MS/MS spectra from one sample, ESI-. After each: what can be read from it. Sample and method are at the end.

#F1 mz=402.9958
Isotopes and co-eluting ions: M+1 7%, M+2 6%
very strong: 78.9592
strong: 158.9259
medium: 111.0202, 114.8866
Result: [M-H]- of C9H14N2O12P2: Uridine 5'-diphosphate, O=c1ccn(C2OC(COP(=O)(O)OP(=O)(O)O)C(O)C2O)c(=O)[nH]1, or an isomer much like it. Confidence 0.97. Retention time: 888 s. Energy setting: 77.
Chance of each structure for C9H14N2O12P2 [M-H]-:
Uridine 5'-diphosphate, O=c1ccn(C2OC(COP(=O)(O)OP(=O)(O)O)C(O)C2O)c(=O)[nH]1: 0.44
something else: 0.56
Peaks:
111.0202 C4H3N2O2-
78.9592 O3P-

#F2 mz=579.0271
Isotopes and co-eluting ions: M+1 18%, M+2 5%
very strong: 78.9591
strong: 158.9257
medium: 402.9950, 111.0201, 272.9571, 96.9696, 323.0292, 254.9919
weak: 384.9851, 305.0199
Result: [M-H]- of Uridine 5'-diphosphoglucuronic acid (C15H22N2O18P2); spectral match. c1(=O)nc(O)ccn1C1OC(COP(=O)(O)OP(=O)(O)OC2OC(C(=O)O)C(O)C(O)C2O)C(O)C1O A positional isomer or stereoisomer could give the same spectrum. Retention time: 891 s. Energy setting: 77.
Peaks:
402.9950 C9H13N2O12P2-
323.0292 C9H12N2O9P-
305.0199 C7H15O9P2-
272.9571 C5H7O9P2-
254.9919 C6H8O9P-
111.0201 C4H3N2O2-
96.9696 H2O4P-
78.9591 O3P-

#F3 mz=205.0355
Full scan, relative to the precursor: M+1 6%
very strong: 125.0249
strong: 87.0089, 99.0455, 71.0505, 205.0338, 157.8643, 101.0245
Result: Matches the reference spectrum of 2-methylcitrate. Formula C7H10O7, ion [M-H]-, structure CC(C(=O)O)C(O)(CC(=O)O)C(=O)O. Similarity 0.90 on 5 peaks. Retention time: 909 s. Energy setting: 77.
Peaks:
205.0338 C7H9O7- precursor
125.0249 C6H5O3- (CH4O4 lost)
101.0245 C4H5O3-
99.0455 C5H7O2-
87.0089 C3H3O3-
71.0505 C4H7O-

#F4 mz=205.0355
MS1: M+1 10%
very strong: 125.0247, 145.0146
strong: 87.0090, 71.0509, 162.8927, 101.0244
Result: Composition C7H9O7-; not identified further. Class: Carboxylic acids and derivatives. Confidence 1.00. Retention time: 949 s. Energy setting: 77.
Peaks:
145.0146 C5H5O5- (C2H4O2 lost)
125.0247 C6H5O3- (CH4O4 lost)
101.0244 C4H5O3-
87.0090 C3H3O3-
71.0509 C4H7O-

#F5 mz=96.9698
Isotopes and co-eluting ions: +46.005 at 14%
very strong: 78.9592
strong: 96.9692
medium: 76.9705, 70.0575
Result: Composition H2O4P-; not identified further. Possibly formed in the source. Confidence 0.90. Retention time: 974 s. Energy setting: 77.
Peaks:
96.9692 H2O4P- precursor
78.9592 O3P- (H2O lost)

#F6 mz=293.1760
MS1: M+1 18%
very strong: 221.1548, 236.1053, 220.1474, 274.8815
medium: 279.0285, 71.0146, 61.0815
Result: 6-Gingerol, C17H26O4, [M-H]-, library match (level 2). SMILES CCCCCC(O)CC(=O)CCc1ccc(O)c(OC)c1. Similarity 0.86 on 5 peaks. Retention time: 986 s. Energy setting: 77.
Peaks:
236.1053 C13H16O4-•
221.1548 C14H21O2- (C3H4O2 lost)
220.1474 C14H20O2-•
71.0146 C3H3O2-

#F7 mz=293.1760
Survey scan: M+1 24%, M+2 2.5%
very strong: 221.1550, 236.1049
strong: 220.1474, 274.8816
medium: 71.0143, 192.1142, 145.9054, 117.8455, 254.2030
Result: C17H26O4, seen as [M-H]-. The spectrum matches 6-Gingerol, CCCCCC(O)CC(=O)CCc1ccc(O)c(OC)c1 (MSI level 2). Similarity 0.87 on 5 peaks. Retention time: 1012 s. Energy setting: 77.
Peaks:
236.1049 C13H16O4-•
221.1550 C14H21O2- (C3H4O2 lost)
220.1474 C14H20O2-•
71.0143 C3H3O2-

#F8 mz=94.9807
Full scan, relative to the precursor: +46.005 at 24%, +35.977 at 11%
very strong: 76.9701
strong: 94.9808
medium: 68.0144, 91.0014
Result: Composition CH3O3S-; not identified further. Confidence 0.91. Retention time: 1032 s. Energy setting: 77.
Chance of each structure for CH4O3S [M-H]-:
C=S(=O)(O)O: 0.08
Methanesulfonic acid, CS(=O)(=O)O: 0.06
hydroxymethanesulfinic acid, O=S(O)CO: 0.04
something else: 0.82
Peaks:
94.9808 CH3O3S- precursor
76.9701 CHO2S- (H2O lost)

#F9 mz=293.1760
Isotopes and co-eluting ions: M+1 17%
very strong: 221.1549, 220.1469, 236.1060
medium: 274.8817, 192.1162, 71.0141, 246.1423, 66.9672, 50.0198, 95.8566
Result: Unknown. Retention time: 1095 s. Energy setting: 77.

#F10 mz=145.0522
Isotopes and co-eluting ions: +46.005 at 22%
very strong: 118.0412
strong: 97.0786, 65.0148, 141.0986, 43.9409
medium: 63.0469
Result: Ion C7H5N4-, likely [M-H]- of C7H6N4; structure open. Confidence 0.95. Retention time: 1117 s. Energy setting: 77.
Chance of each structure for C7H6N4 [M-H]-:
4,7-dihydropyrazolo[1,5-a]pyrimidine-6-carbonitrile, N#CC1=CNc2ccnn2C1: 0.12
3H-pyrido[3,2-e][1,2,4]triazepine, C1=NNC=Nc2cccnc21: 0.04
2-(1H-pyrazol-5-yl)pyrazine, c1cnc(-c2ccn[nH]2)cn1: 0.03
something else: 0.81
Peaks:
118.0412 C6H4N3- (HCN lost)
65.0148 C3HN2- (C4H4N2 lost)

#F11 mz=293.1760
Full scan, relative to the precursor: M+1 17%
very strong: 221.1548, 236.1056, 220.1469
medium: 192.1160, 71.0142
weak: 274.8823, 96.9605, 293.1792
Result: No confident match or formula. Retention time: 1140 s. Energy setting: 77.

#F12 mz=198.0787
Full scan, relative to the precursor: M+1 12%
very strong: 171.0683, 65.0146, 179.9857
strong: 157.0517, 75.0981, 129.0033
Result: Ion C10H8N5-, likely [M-H]- of C10H9N5; structure open. Confidence 0.95. Retention time: 1153 s. Energy setting: 77.
Peaks:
171.0683 C9H7N4- (HCN lost)
157.0517 C8H5N4- (C2H3N lost)
65.0146 C3HN2-

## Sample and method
Instrument: Thermo Orbitrap Exploris 240
Preparation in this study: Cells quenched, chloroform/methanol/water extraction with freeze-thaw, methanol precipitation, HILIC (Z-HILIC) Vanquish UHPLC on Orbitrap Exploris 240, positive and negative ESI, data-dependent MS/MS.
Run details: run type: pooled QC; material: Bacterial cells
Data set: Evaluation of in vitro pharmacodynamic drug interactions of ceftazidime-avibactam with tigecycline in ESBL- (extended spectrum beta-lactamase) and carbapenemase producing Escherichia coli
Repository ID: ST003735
